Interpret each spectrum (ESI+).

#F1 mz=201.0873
185.166   4%;
156.175   4%;
156.052   3%;
141.041   3%;
117.030   4%;
115.061   6%;
114.091   3%;
114.030   33%;
113.046   3%;
102.091   11% [C5H12NO+ (C3HNO3 lost)];
98.035   9%;
97.051   7%;
89.107   9%;
87.063   10%;
86.096   96% [C5H12N+];
86.060   13% [C4H8NO+];
86.035   13%;
84.081   5% [C5H10N+];
82.065   3%;
73.040   6% [C2H5N2O+];
72.081   100% [C4H10N+];
72.044   2%;
71.049   4% [C4H7O+];
71.024   19% [C2H3N2O+];
70.065   12% [C4H8N+];
70.040   2%;
69.053   2%;
68.049   3%;
62.060   4%;
60.056   28%;
60.044   7% [C2H6NO+];
55.054   3%;
55.029   4%
ID: Composition C8H13N2O4+; not identified further. This ion alone may not settle the call. RT 1.1 min.

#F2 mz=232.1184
232.118   5% [C10H18NO5+ precursor];
214.108   19% [C10H16NO4+ (H2O lost)];
204.123   3%;
186.113   100% [C9H16NO3+ (CH2O2 lost)];
168.102   48% [C9H14NO2+ (CH2O2 + H2O lost)];
150.091   8% [C9H12NO+ (CH6O4 lost)];
131.058   36%;
130.086   3%;
126.091   6% [C7H12NO+];
118.086   3%;
115.039   3%;
114.091   10% [C6H12NO+];
114.055   3%;
112.039   3%;
108.081   5% [C7H10N+];
102.091   4% [C5H12NO+];
96.081   5% [C6H10N+];
94.065   3%;
87.044   9% [C4H7O2+];
87.031   43%;
86.096   9% [C5H12N+];
85.028   10% [C4H5O2+];
84.081   49% [C5H10N+];
84.044   3%;
82.065   6% [C5H8N+];
81.070   2%;
73.028   2%;
72.081   77% [C4H10N+];
70.065   2%;
69.033   13% [C4H5O+];
59.037   12%;
58.029   4%;
57.070   2%;
57.034   7% [C3H5O+];
56.050   3%;
55.054   15% [C4H7+]
ID: Composition C10H18NO5+; not identified further. RT 1.1 min.

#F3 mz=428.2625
428.262   76% [C18H34N7O5+ precursor];
411.236   6% [C18H31N6O5+ (NH3 lost)];
329.193   3%;
312.167   30% [C13H22N5O4+];
297.156   6% [C13H21N4O4+];
295.141   3%;
272.172   6% [C11H22N5O3+];
269.161   7% [C12H21N4O3+];
260.124   2%;
257.161   4%;
255.145   45% [C11H19N4O3+];
236.140   2%;
230.150   3%;
226.119   7% [C10H16N3O3+];
215.114   11% [C8H15N4O3+];
213.124   4%;
212.140   13% [C10H18N3O2+];
203.103   4% [C8H15N2O4+];
175.119   25% [C6H15N4O2+];
169.097   3%;
158.092   13% [C6H12N3O2+];
157.097   2%;
155.081   9% [C7H11N2O2+];
152.082   5% [C7H10N3O+];
141.102   5% [C7H13N2O+];
140.082   13% [C6H10N3O+];
132.066   4%;
129.102   2%;
127.087   17% [C6H11N2O+];
116.071   6% [C5H10NO2+];
115.087   14% [C5H11N2O+];
114.103   3%;
113.071   2%;
112.087   5% [C5H10N3+];
72.081   11% [C4H10N+];
70.065   100% [C4H8N+]
ID: Likely formula C18H33N7O5 ([M+H]+, ion C18H34N7O5+). RT 1.1 min.
Possible structures for C18H33N7O5 [M+H]+ (probability): CC(C)C(N)C(=O)NCC(=O)N1CCCC1C(=O)NC(CCCNC(=N)N)C(=O)O (in silico), p=0.11; none of these, p=0.89

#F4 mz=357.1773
357.178   4% [C15H25N4O6+ precursor];
244.130   12% [C10H18N3O4+];
187.108   87% [C8H15N2O3+];
171.077   15% [C7H11N2O3+];
155.082   13% [C7H11N2O2+];
143.082   21% [C6H11N2O2+];
127.087   36% [C6H11N2O+];
86.060   32% [C4H8NO+];
70.065   100% [C4H8N+];
68.050   4%
ID: Likely formula C15H24N4O6 ([M+H]+, ion C15H25N4O6+). RT 1.1 min.
Possible structures for C15H24N4O6 [M+H]+ (probability): CC(NC(=O)C1CCCN1C(=O)CNC(=O)C1CC(O)CN1)C(=O)O (in silico), p=0.18; none of these, p=0.82

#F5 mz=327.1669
173.093   7% [C7H13N2O3+];
155.082   14% [C7H11N2O2+];
127.087   67% [C6H11N2O+];
70.065   100% [C4H8N+]
ID: Likely formula C14H22N4O5 ([M+H]+, ion C14H23N4O5+). Likely class: Polypeptides. RT 1.1 min.
Possible structures for C14H22N4O5 [M+H]+ (probability): NCC(=O)N1CCCC1C(=O)N1CCCC1C(=O)NCC(=O)O (in silico), p=0.15; none of these, p=0.85

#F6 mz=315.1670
297.117   3%;
279.106   4%;
251.111   9%;
244.130   3%;
187.108   46% [C8H15N2O3+];
166.058   4%;
165.055   2%;
155.082   3%;
149.079   4%;
148.076   2%;
148.048   3%;
137.079   5%;
136.076   4%;
131.058   3%;
127.087   12% [C6H11N2O+];
124.048   4%;
123.044   5% [C7H7O2+];
120.053   3%;
119.049   2%;
115.059   2%;
114.055   4%;
108.053   2%;
107.049   2%;
101.071   3%;
70.065   100% [C4H8N+]
ID: Likely formula C13H22N4O5 ([M+H]+, ion C13H23N4O5+). RT 1.1 min.
Possible structures for C13H22N4O5 [M+H]+ (probability): CC(N)C(=O)NCC(=O)N1CCCC1C(=O)NC(C)C(=O)O (in silico), p=0.21; none of these, p=0.79

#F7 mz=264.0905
246.080   15% [C10H16NO4S+ (H2O lost)];
218.085   11% [C9H16NO3S+ (CH2O2 lost)];
200.074   29% [C9H14NO2S+ (CH2O2 + H2O lost)];
190.071   9% [C7H12NO5+ (C3H6S lost)];
182.064   25% [C9H12NOS+ (CH6O4 lost)];
172.061   6% [C7H10NO4+ (C3H8OS lost)];
170.081   21% [C8H12NO3+ (C2H6O2S lost)];
162.055   5% [C9H8NO2+];
154.050   13% [C7H8NO3+];
152.071   7% [C8H10NO2+];
150.058   5% [C5H12NO2S+];
136.039   9% [C7H6NO2+];
134.060   41% [C8H8NO+];
133.032   100% [C5H9O2S+];
131.058   29%;
126.055   9% [C6H8NO2+];
114.055   8% [C5H8NO2+];
110.060   7% [C6H8NO+];
108.044   25% [C6H6NO+];
104.053   28% [C4H10NS+];
98.060   5% [C5H8NO+];
88.039   16% [C3H6NO2+];
87.044   7% [C4H7O2+];
87.032   30%;
87.026   27% [C4H7S+];
85.028   15% [C4H5O2+];
81.033   61% [C5H5O+];
80.049   18% [C5H6N+];
75.026   49% [C3H7S+];
70.065   9% [C4H8N+];
69.033   11% [C4H5O+];
61.011   92% [C2H5S+];
60.044   5% [C2H6NO+];
59.037   11%;
57.034   12% [C3H5O+];
56.049   59% [C3H6N+]
ID: Likely formula C10H17NO5S ([M+H]+, ion C10H18NO5S+). Likely class: Carboxylic acids and derivatives. RT 1.1 min.

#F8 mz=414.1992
414.198   3% [C17H28N5O7+ precursor];
357.177   2%;
268.129   4%;
260.124   17% [C10H18N3O5+];
244.129   3%;
171.077   7% [C7H11N2O3+];
155.081   30% [C7H11N2O2+];
143.082   4%;
127.087   100% [C6H11N2O+];
86.060   13% [C4H8NO+];
70.065   86% [C4H8N+]
ID: Likely formula C17H27N5O7 ([M+H]+, ion C17H28N5O7+). RT 1.1 min.
Possible structures for C17H27N5O7 [M+H]+ (probability): CC(NC(=O)CNC(=O)C1CC(O)CN1C(=O)C1CCCN1C(=O)CN)C(=O)O (in silico), p=0.14; none of these, p=0.86

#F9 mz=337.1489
337.149   52% [C13H22N4NaO5+ precursor];
319.096   3%;
266.112   100% [C10H17N3NaO4+ (C3H5NO lost)];
265.124   3%;
257.097   4%;
247.078   14%;
246.074   5% [C11H13NNaO4+ (C2H9N3O lost)];
245.982   3%;
209.090   4%;
205.066   11%;
204.063   6% [C9H11NNaO3+];
188.071   20% [C11H10NO2+];
181.097   6% [C9H13N2O2+];
172.055   8%;
171.050   9%;
169.058   53% [C5H10N2NaO3+];
165.092   2%;
161.060   7% [C10H9O2+];
149.059   3%;
146.060   6% [C9H8NO+];
138.053   6% [C5H9NNaO2+];
135.044   5% [C8H7O2+];
131.117   4%;
131.049   7% [C9H7O+];
116.071   3%;
115.086   3%;
114.091   4% [C6H12NO+];
113.021   3%;
110.071   7% [C5H8N3+];
86.096   5% [C5H12N+];
86.060   4%;
84.044   3%;
74.060   3%;
72.081   4%;
71.068   3%;
70.065   30% [C4H8N+]
ID: Likely formula C13H22N4O5 ([M+Na]+, ion C13H22N4NaO5+). This ion alone may not settle the call. RT 1.1 min.

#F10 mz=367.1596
367.159   74% [C14H24N4NaO6+ precursor];
323.133   26% [C12H20N4NaO5+ (C2H4O lost)];
296.122   70% [C11H19N3NaO5+ (C3H5NO lost)];
278.111   2%;
266.112   10% [C10H17N3NaO4+];
252.096   100% [C9H15N3NaO4+];
216.074   3%;
209.090   8% [C8H14N2NaO3+];
199.069   24% [C6H12N2NaO4+];
195.074   12% [C7H12N2NaO3+];
155.043   35% [C4H8N2NaO3+];
138.053   5% [C5H9NNaO2+];
136.076   2%;
86.097   2%;
70.065   7% [C4H8N+]
ID: Likely formula C14H24N4O6 ([M+Na]+, ion C14H24N4NaO6+). Likely class: Polypeptides. RT 1.2 min.
Possible structures for C14H24N4O6 [M+Na]+ (probability): CC(NC(=O)C1CCCN1C(=O)C(NC(=O)CN)C(C)O)C(=O)O (in silico), p=0.08; CC(NC(=O)C1CCCN1C(=O)CNC(=O)C(N)C(C)O)C(=O)O (in silico), p=0.05; none of these, p=0.87

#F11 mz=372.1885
372.190   3% [C15H26N5O6+ precursor];
315.168   3%;
283.141   5%;
226.120   16% [C10H16N3O3+];
218.115   2%;
208.109   6% [C10H14N3O2+];
198.124   4%;
187.108   3%;
169.098   5% [C8H13N2O2+];
155.082   50% [C7H11N2O2+];
147.077   5% [C5H11N2O3+];
141.102   7% [C7H13N2O+];
129.066   4%;
127.087   99% [C6H11N2O+];
101.071   3%;
70.065   100% [C4H8N+]
ID: Likely formula C15H25N5O6 ([M+H]+, ion C15H26N5O6+). RT 1.2 min.
Possible structures for C15H25N5O6 [M+H]+ (probability): CC(NC(=O)CNC(=O)C(C)NC(=O)C1CCCN1C(=O)CN)C(=O)O, p=0.47; none of these, p=0.53

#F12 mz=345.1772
244.132   5%;
187.109   68%;
175.121   8%;
159.078   3%;
158.094   3%;
155.083   5%;
143.119   11% [C7H15N2O+];
131.082   6% [C5H11N2O2+];
127.087   14% [C6H11N2O+];
116.071   4% [C5H10NO2+];
86.097   6% [C5H12N+];
75.056   3%;
74.060   9% [C3H8NO+];
70.065   100% [C4H8N+];
60.056   3%
ID: Likely formula C14H24N4O6 ([M+H]+, ion C14H25N4O6+). RT 1.2 min.
Possible structures for C14H24N4O6 [M+H]+ (probability): CC(NC(=O)C1CCCN1C(=O)CNC(=O)C(N)C(C)O)C(=O)O (in silico), p=0.18; none of these, p=0.82

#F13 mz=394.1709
394.170   53% [C15H25N5NaO6+ precursor];
323.133   100% [C12H20N4NaO5+ (C3H5NO lost)];
305.122   2%;
277.127   4% [C11H18N4NaO3+];
266.113   14% [C12H16N3O4+];
265.122   3%;
248.101   6% [C10H15N3NaO3+];
230.090   2%;
226.080   5% [C7H13N3NaO4+];
220.106   11% [C9H15N3NaO2+];
208.080   3%;
207.077   3%;
206.101   2%;
205.097   2%;
202.127   2%;
201.123   2%;
195.074   3%;
188.111   3%;
187.108   6% [C8H15N2O3+];
180.085   5% [C5H11N5NaO+];
179.082   7% [C9H11N2O2+];
167.056   23%;
166.053   52% [C11H6N2+•];
149.027   6%;
132.102   3%;
129.102   2%;
122.060   2%;
102.055   2%;
86.096   4%;
75.026   12%;
74.024   13% [C2H4NO2+];
73.084   13%;
72.081   45% [C4H10N+];
70.065   7% [C4H8N+]
ID: Likely formula C15H25N5O6 ([M+Na]+, ion C15H25N5NaO6+). This ion alone may not settle the call. RT 1.2 min.

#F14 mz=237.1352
237.135   15% [C11H17N4O2+ precursor];
220.109   2%;
209.140   5% [C10H17N4O+ (CO lost)];
166.062   8% [C7H8N3O2+ (C4H9N lost)];
164.119   16% [C9H14N3+ (C2H3NO2 lost)];
110.071   100% [C5H8N3+];
95.061   5% [C5H7N2+];
93.045   2%;
83.060   4%;
82.053   14%;
81.045   2%;
72.081   19% [C4H10N+];
55.054   2%
ID: Composition C11H17N4O2+; not identified further. RT 1.2 min.

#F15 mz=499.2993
499.299   100% [C21H39N8O6+ precursor];
482.272   3% [C21H36N7O6+ (NH3 lost)];
367.096   4%;
329.194   6% [C13H25N6O4+];
312.168   71% [C13H22N5O4+];
309.026   3%;
308.022   8%;
295.141   6% [C13H19N4O4+];
294.157   4% [C13H20N5O3+];
286.141   3% [C12H20N3O5+];
272.172   6% [C11H22N5O3+];
269.161   7% [C12H21N4O3+];
258.043   4%;
255.146   40% [C11H19N4O3+];
229.119   14%;
228.135   5% [C10H18N3O3+];
215.114   24% [C8H15N4O3+];
213.124   7% [C10H17N2O3+];
212.140   11% [C10H18N3O2+];
175.119   16% [C6H15N4O2+];
172.108   4% [C7H14N3O2+];
171.113   6% [C8H15N2O2+];
158.093   12% [C6H12N3O2+];
155.082   12% [C7H11N2O2+];
152.082   11% [C7H10N3O+];
143.118   22% [C7H15N2O+];
140.082   8% [C6H10N3O+];
132.102   3% [C6H14NO2+];
127.087   26% [C6H11N2O+];
116.071   5% [C5H10NO2+];
115.087   13% [C5H11N2O+];
114.103   4% [C5H12N3+];
112.087   6% [C5H10N3+];
86.096   4% [C5H12N+];
72.081   13% [C4H10N+];
70.065   63% [C4H8N+]
ID: Likely formula C21H38N8O6 ([M+H]+, ion C21H39N8O6+). RT 1.2 min.

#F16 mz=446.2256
276.119   8% [C10H18N3O6+];
258.144   2%;
258.108   8% [C10H16N3O5+];
201.087   4%;
189.087   100% [C7H13N2O4+];
187.071   3%;
183.076   2%;
173.092   3%;
171.113   7% [C8H15N2O2+];
86.096   12% [C5H12N+];
86.060   19% [C4H8NO+]
ID: Likely formula C18H31N5O8 ([M+H]+, ion C18H32N5O8+). RT 1.2 min.

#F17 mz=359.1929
305.169   2%;
228.135   5% [C10H18N3O3+];
210.132   2%;
203.103   11% [C8H15N2O4+];
187.108   3%;
183.113   6% [C9H15N2O2+];
157.097   33% [C7H13N2O2+];
132.066   100% [C5H10NO3+];
129.102   9% [C6H13N2O+];
101.071   2%;
86.060   14% [C4H8NO+];
72.081   35% [C4H10N+];
70.065   7% [C4H8N+]
ID: Likely formula C15H26N4O6 ([M+H]+, ion C15H27N4O6+). RT 1.2 min.

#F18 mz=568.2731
568.277   19% [C24H38N7O9+ precursor];
511.253   6%;
493.242   2%;
454.196   7%;
436.182   4%;
422.206   3%;
414.201   28%;
396.191   2%;
325.152   12%;
301.152   5%;
300.121   4% [C13H14N7O2+];
268.130   15%;
250.120   10%;
244.130   55%;
228.099   3%;
227.103   2%;
226.120   4% [C10H16N3O3+];
211.109   3%;
171.077   9% [C7H11N2O3+];
169.098   4%;
155.082   32% [C7H11N2O2+];
147.077   5% [C5H11N2O3+];
141.103   3%;
139.087   2%;
127.087   100% [C6H11N2O+];
115.087   3%;
86.060   10% [C4H8NO+]
ID: Likely formula C24H37N7O9 ([M+H]+, ion C24H38N7O9+). Likely class: Polypeptides. RT 1.2 min.

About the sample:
Organism: Burkholderia
MS platform: Orbitrap ID-X
This injection: method: Orbitrap ID-X LC-MS/MS; medium: 2S4G; extract: butanol
Study: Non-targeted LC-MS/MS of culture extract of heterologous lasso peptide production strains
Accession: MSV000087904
